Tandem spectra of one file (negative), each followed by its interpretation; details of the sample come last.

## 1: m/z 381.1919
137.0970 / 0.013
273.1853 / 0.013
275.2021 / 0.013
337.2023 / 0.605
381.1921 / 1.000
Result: Likely formula C20H30O7 ([M-H]-, ion C20H29O7-). CE 27.5.
Peak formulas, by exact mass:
337.2023 C19H29O5-
381.1921 C20H29O7- precursor

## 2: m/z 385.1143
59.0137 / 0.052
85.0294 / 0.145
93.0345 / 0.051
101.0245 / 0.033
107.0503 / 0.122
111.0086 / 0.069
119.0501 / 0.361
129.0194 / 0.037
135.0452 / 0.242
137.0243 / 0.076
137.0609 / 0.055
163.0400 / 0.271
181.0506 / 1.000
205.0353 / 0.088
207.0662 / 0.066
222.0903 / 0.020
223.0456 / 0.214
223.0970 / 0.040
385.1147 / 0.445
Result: Likely formula C17H22O10 ([M-H]-, ion C17H21O10-). CE 27.5.
Peak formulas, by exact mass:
59.0137 C2H3O2-
85.0294 C4H5O2-
93.0345 C6H5O-
107.0503 C7H7O-
111.0086 C5H3O3-
119.0501 C8H7O-
135.0452 C8H7O2-
137.0243 C7H5O3-
137.0609 C8H9O2-
163.0400 C9H7O3-
181.0506 C9H9O4-
205.0353 C7H9O7-
207.0662 C11H11O4-
223.0456 C7H11O8-
223.0970 C12H15O4-
385.1147 C17H21O10- precursor

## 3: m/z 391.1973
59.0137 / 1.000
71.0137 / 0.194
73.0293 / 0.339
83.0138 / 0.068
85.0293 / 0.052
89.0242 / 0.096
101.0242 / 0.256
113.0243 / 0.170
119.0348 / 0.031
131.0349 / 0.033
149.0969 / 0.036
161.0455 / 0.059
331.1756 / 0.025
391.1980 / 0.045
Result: Composition C18H31O9-; not identified further. Class: Fatty Acyls. CE 27.5.
Peak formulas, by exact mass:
59.0137 C2H3O2-
71.0137 C3H3O2-
73.0293 C3H5O2-
83.0138 C4H3O2-
85.0293 C4H5O2-
89.0242 C3H5O3-
101.0242 C4H5O3-
113.0243 C5H5O3-
161.0455 C6H9O5-
391.1980 C18H31O9- precursor

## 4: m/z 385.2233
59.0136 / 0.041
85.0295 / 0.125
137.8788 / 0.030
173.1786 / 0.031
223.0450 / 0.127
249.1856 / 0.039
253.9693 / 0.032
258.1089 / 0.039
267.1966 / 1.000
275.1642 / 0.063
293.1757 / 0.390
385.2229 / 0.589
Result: Likely formula C20H34O7 ([M-H]-, ion C20H33O7-). CE 27.5.
Peak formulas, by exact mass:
59.0136 C2H3O2-
85.0295 C4H5O2-
267.1966 C16H27O3-
293.1757 C17H25O4-
385.2229 C20H33O7- precursor

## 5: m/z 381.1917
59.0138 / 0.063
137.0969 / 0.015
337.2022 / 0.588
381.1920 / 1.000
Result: Likely formula C20H30O7 ([M-H]-, ion C20H29O7-). CE 27.5.
Peak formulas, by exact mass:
59.0138 C2H3O2-
337.2022 C19H29O5-
381.1920 C20H29O7- precursor

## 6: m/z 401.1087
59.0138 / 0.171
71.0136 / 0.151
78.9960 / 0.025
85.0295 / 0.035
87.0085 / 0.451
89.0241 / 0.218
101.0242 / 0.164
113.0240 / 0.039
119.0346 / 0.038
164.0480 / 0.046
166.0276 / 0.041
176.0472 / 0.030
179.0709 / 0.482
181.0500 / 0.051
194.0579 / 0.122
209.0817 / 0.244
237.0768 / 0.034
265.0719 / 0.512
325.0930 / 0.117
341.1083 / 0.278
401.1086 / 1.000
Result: Composition C17H21O11-; not identified further. CE 27.5.
Peak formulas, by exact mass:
59.0138 C2H3O2-
71.0136 C3H3O2-
85.0295 C4H5O2-
87.0085 C3H3O3-
89.0241 C3H5O3-
101.0242 C4H5O3-
113.0240 C5H5O3-
119.0346 C4H7O4-
179.0709 C10H11O3-
181.0500 C9H9O4-
194.0579 C10H10O4-•
209.0817 C11H13O4-
237.0768 C12H13O5-
265.0719 C13H13O6-
325.0930 C15H17O8-
401.1086 C17H21O11- precursor

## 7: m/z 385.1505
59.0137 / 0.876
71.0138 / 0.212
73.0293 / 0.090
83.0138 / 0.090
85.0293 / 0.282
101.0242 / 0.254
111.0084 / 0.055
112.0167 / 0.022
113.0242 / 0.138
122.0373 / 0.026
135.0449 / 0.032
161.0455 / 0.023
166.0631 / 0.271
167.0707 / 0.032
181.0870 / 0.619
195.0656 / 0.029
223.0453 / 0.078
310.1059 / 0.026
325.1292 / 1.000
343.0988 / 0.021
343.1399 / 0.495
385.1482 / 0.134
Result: Composition C18H25O9-; not identified further. CE 27.5.
Peak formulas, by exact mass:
59.0137 C2H3O2-
71.0138 C3H3O2-
73.0293 C3H5O2-
83.0138 C4H3O2-
85.0293 C4H5O2-
101.0242 C4H5O3-
111.0084 C5H3O3-
113.0242 C5H5O3-
166.0631 C9H10O3-•
181.0870 C10H13O3-
325.1292 C16H21O7-
343.1399 C16H23O8-
385.1482 C18H25O9- precursor

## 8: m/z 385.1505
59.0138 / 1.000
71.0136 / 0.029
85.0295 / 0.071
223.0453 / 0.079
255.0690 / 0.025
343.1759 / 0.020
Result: Composition C18H25O9-; not identified further. CE 27.5.
Peak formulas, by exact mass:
59.0138 C2H3O2-
85.0295 C4H5O2-

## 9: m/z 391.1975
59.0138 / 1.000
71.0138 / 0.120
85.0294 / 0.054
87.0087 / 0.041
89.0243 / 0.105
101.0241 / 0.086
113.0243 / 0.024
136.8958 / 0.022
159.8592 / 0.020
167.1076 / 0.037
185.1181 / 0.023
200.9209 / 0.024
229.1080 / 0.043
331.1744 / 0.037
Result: Composition C18H31O9-; not identified further. CE 27.5.
Peak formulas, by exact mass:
59.0138 C2H3O2-
71.0138 C3H3O2-
85.0294 C4H5O2-
87.0087 C3H3O3-
89.0243 C3H5O3-
101.0241 C4H5O3-
229.1080 C11H17O5-

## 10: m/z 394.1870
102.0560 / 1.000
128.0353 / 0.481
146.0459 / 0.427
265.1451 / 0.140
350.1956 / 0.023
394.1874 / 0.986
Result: Likely formula C20H29NO7 ([M-H]-, ion C20H28NO7-). CE 27.5.
Peak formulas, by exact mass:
102.0560 C4H8NO2-
128.0353 C5H6NO3-
146.0459 C5H8NO4-
265.1451 C15H21O4-
394.1874 C20H28NO7- precursor

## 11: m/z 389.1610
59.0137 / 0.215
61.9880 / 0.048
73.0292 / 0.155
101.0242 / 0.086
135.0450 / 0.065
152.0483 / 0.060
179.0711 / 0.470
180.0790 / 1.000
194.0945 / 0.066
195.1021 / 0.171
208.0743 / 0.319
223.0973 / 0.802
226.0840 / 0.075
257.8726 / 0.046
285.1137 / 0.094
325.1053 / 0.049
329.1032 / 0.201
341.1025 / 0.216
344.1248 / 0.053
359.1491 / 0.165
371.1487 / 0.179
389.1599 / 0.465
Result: Likely formula C21H26O7 ([M-H]-, ion C21H25O7-). CE 27.5.
Peak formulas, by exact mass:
59.0137 C2H3O2-
73.0292 C3H5O2-
101.0242 C4H5O3-
135.0450 C8H7O2-
179.0711 C10H11O3-
180.0790 C10H12O3-•
195.1021 C11H15O3-
208.0743 C11H12O4-•
223.0973 C12H15O4-
285.1137 C17H17O4-
329.1032 C18H17O6-
341.1025 C19H17O6-
389.1599 C21H25O7- precursor

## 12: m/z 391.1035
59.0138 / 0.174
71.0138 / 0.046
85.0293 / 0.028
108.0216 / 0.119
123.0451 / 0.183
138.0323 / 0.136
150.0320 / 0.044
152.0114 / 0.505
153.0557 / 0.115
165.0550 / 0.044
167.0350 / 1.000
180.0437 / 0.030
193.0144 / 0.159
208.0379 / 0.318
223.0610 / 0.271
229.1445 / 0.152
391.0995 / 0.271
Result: Composition C19H19O9-; not identified further. CE 27.5.
Peak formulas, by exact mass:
59.0138 C2H3O2-
71.0138 C3H3O2-
108.0216 C6H4O2-•
123.0451 C7H7O2-
138.0323 C7H6O3-•
152.0114 C7H4O4-•
153.0557 C8H9O3-
167.0350 C8H7O4-
193.0144 C9H5O5-
208.0379 C10H8O5-•
223.0610 C11H11O5-

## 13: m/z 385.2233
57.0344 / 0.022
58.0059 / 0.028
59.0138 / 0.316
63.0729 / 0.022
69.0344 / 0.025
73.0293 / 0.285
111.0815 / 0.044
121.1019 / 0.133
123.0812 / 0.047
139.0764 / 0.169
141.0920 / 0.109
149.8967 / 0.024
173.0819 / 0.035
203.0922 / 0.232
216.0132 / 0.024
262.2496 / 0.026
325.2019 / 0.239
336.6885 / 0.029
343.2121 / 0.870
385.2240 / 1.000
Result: Composition C20H33O7-; not identified further. CE 27.5.
Peak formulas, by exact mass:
59.0138 C2H3O2-
73.0293 C3H5O2-
111.0815 C7H11O-
121.1019 C9H13-
123.0812 C8H11O-
139.0764 C8H11O2-
141.0920 C8H13O2-
173.0819 C8H13O4-
203.0922 C9H15O5-
325.2019 C18H29O5-
343.2121 C18H31O6-
385.2240 C20H33O7- precursor

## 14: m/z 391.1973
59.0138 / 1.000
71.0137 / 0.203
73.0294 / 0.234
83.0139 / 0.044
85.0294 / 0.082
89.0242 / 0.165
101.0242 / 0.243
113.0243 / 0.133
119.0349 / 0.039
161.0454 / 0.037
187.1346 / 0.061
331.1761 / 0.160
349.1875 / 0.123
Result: Composition C18H31O9-; not identified further. Class: Prenol lipids. CE 27.5.
Peak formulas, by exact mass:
59.0138 C2H3O2-
71.0137 C3H3O2-
73.0294 C3H5O2-
83.0139 C4H3O2-
85.0294 C4H5O2-
89.0242 C3H5O3-
101.0242 C4H5O3-
113.0243 C5H5O3-
187.1346 C10H19O3-
331.1761 C16H27O7-
349.1875 C16H29O8-

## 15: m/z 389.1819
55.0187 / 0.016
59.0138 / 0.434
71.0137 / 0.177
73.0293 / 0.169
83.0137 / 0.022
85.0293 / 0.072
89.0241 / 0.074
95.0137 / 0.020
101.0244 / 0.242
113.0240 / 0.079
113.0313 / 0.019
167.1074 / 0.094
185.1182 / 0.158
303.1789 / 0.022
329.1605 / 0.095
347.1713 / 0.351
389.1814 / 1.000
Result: Composition C18H29O9-; not identified further. CE 27.5.
Peak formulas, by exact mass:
59.0138 C2H3O2-
71.0137 C3H3O2-
73.0293 C3H5O2-
83.0137 C4H3O2-
85.0293 C4H5O2-
89.0241 C3H5O3-
95.0137 C5H3O2-
101.0244 C4H5O3-
113.0240 C5H5O3-
167.1074 C10H15O2-
185.1182 C10H17O3-
329.1605 C16H25O7-
347.1713 C16H27O8-
389.1814 C18H29O9- precursor

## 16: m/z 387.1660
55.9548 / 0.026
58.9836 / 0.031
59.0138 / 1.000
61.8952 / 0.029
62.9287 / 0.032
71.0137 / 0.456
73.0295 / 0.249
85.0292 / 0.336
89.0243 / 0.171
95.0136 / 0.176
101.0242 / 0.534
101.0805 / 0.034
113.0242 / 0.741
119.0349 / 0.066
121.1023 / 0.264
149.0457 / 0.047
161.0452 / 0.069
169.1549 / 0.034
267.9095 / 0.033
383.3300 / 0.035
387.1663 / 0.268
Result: Likely formula C18H28O9 ([M-H]-, ion C18H27O9-). Class: Prenol lipids. CE 27.5.
Peak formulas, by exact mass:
59.0138 C2H3O2-
71.0137 C3H3O2-
73.0295 C3H5O2-
85.0292 C4H5O2-
89.0243 C3H5O3-
95.0136 C5H3O2-
101.0242 C4H5O3-
113.0242 C5H5O3-
119.0349 C4H7O4-
121.1023 C9H13-
149.0457 C5H9O5-
161.0452 C6H9O5-
387.1663 C18H27O9- precursor
Structure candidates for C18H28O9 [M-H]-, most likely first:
0.19 CC(=O)OCC1OC(OCC=C(C)CCC=C(C)C(=O)O)C(O)C(O)C1O (in silico)
0.04 CC(=O)OCC1OC(OCC(C)=CCCC(C)=CC(=O)O)C(O)C(O)C1O (in silico)
0.77 something else

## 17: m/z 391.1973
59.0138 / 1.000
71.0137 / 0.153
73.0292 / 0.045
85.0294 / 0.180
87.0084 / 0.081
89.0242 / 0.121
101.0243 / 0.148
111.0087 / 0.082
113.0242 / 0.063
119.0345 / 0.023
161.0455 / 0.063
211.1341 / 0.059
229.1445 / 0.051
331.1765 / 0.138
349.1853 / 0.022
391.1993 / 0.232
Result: Composition C18H31O9-; not identified further. Class: Fatty Acyls. CE 27.5.
Peak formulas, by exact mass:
59.0138 C2H3O2-
71.0137 C3H3O2-
73.0292 C3H5O2-
85.0294 C4H5O2-
87.0084 C3H3O3-
89.0242 C3H5O3-
101.0243 C4H5O3-
111.0087 C5H3O3-
113.0242 C5H5O3-
161.0455 C6H9O5-
211.1341 C12H19O3-
229.1445 C12H21O4-
331.1765 C16H27O7-
391.1993 C18H31O9- precursor

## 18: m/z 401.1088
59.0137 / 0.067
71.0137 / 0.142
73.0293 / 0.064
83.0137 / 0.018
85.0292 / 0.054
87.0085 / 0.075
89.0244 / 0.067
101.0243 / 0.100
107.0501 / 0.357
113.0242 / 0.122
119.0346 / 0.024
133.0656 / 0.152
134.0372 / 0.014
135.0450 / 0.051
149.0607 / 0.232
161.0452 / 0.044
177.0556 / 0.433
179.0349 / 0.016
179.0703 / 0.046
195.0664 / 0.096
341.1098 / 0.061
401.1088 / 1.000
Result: Likely formula C17H22O11 ([M-H]-, ion C17H21O11-). CE 27.5.
Peak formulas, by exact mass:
59.0137 C2H3O2-
71.0137 C3H3O2-
73.0293 C3H5O2-
83.0137 C4H3O2-
85.0292 C4H5O2-
87.0085 C3H3O3-
89.0244 C3H5O3-
101.0243 C4H5O3-
107.0501 C7H7O-
113.0242 C5H5O3-
119.0346 C4H7O4-
133.0656 C9H9O-
135.0450 C8H7O2-
149.0607 C9H9O2-
161.0452 C6H9O5-
177.0556 C10H9O3-
195.0664 C10H11O4-
401.1088 C17H21O11- precursor

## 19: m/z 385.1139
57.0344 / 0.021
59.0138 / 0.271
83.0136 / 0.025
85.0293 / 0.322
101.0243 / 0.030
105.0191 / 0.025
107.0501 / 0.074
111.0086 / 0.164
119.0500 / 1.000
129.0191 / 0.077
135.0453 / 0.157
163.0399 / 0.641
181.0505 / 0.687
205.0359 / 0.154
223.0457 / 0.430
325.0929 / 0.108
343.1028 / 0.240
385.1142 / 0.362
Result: Composition C17H21O10-; not identified further. CE 27.5.
Peak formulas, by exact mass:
59.0138 C2H3O2-
85.0293 C4H5O2-
107.0501 C7H7O-
111.0086 C5H3O3-
119.0500 C8H7O-
129.0191 C5H5O4-
135.0453 C8H7O2-
163.0399 C9H7O3-
181.0505 C9H9O4-
205.0359 C7H9O7-
223.0457 C7H11O8-
325.0929 C15H17O8-
385.1142 C17H21O10- precursor

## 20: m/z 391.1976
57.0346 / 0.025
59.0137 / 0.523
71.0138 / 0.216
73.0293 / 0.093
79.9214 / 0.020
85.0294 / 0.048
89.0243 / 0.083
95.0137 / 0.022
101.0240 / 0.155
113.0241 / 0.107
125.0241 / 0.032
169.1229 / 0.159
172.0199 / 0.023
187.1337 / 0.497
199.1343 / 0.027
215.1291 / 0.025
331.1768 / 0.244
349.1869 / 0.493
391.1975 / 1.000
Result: Composition C18H31O9-; not identified further. CE 27.5.
Peak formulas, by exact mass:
57.0346 C3H5O-
59.0137 C2H3O2-
71.0138 C3H3O2-
73.0293 C3H5O2-
85.0294 C4H5O2-
89.0243 C3H5O3-
95.0137 C5H3O2-
101.0240 C4H5O3-
113.0241 C5H5O3-
125.0241 C6H5O3-
169.1229 C10H17O2-
187.1337 C10H19O3-
199.1343 C11H19O3-
215.1291 C11H19O4-
331.1768 C16H27O7-
349.1869 C16H29O8-
391.1975 C18H31O9- precursor

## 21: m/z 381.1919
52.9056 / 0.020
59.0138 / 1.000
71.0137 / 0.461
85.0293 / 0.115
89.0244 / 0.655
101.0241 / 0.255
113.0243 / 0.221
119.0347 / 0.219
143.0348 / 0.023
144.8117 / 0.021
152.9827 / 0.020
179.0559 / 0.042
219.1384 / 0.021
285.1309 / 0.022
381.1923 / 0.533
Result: Likely formula C20H30O7 ([M-H]-, ion C20H29O7-). CE 27.5.
Peak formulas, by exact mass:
59.0138 C2H3O2-
71.0137 C3H3O2-
85.0293 C4H5O2-
89.0244 C3H5O3-
101.0241 C4H5O3-
113.0243 C5H5O3-
119.0347 C4H7O4-
179.0559 C6H11O6-
381.1923 C20H29O7- precursor
Structure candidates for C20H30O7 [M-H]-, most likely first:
0.08 C=C(C)C1C=C2C(=CC(OC3OC(CO)C(O)C(O)C3O)C(O)C2C)CC1
0.05 Cc1c(O)c2c(c(C)c1CCOC1OC(CO)C(O)C(O)C1O)CC(C)C2 (in silico)
0.87 something else

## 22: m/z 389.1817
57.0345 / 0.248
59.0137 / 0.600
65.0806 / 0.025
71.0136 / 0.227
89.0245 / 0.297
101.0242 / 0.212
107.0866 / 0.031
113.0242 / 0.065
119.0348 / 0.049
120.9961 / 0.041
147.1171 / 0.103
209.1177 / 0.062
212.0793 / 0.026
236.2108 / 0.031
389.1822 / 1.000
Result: Composition C18H29O9-; not identified further. Class: Fatty Acyls. CE 27.5.
Peak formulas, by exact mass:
57.0345 C3H5O-
59.0137 C2H3O2-
71.0136 C3H3O2-
89.0245 C3H5O3-
101.0242 C4H5O3-
107.0866 C8H11-
113.0242 C5H5O3-
119.0348 C4H7O4-
389.1822 C18H29O9- precursor

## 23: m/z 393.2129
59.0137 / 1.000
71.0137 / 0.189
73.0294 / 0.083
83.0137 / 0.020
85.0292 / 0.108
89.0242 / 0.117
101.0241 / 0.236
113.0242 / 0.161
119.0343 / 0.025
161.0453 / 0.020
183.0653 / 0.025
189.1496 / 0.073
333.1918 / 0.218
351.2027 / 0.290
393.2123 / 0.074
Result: Composition C18H33O9-; not identified further. Class: Fatty Acyls. CE 27.5.
Peak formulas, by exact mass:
59.0137 C2H3O2-
71.0137 C3H3O2-
73.0294 C3H5O2-
85.0292 C4H5O2-
89.0242 C3H5O3-
101.0241 C4H5O3-
113.0242 C5H5O3-
189.1496 C10H21O3-
333.1918 C16H29O7-
351.2027 C16H31O8-
393.2123 C18H33O9- precursor

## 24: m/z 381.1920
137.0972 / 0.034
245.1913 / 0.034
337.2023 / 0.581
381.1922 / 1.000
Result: Likely formula C20H30O7 ([M-H]-, ion C20H29O7-). CE 27.5.
Peak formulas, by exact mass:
137.0972 C9H13O-
245.1913 C17H25O-
337.2023 C19H29O5-
381.1922 C20H29O7- precursor

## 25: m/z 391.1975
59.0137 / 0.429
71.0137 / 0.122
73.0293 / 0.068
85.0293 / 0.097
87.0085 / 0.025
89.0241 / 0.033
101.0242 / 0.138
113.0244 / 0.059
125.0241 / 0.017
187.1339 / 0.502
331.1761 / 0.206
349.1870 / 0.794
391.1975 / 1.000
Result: Composition C18H31O9-; not identified further. CE 27.5.
Peak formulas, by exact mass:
59.0137 C2H3O2-
71.0137 C3H3O2-
73.0293 C3H5O2-
85.0293 C4H5O2-
89.0241 C3H5O3-
101.0242 C4H5O3-
113.0244 C5H5O3-
187.1339 C10H19O3-
331.1761 C16H27O7-
349.1870 C16H29O8-
391.1975 C18H31O9- precursor

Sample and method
Study organism: Selaginella moellendorffii
Mass spectrometer: Q Exactive
Dataset: Reference metabolome of Selaginella moellendorffii, several tissues, redundant spectra removed
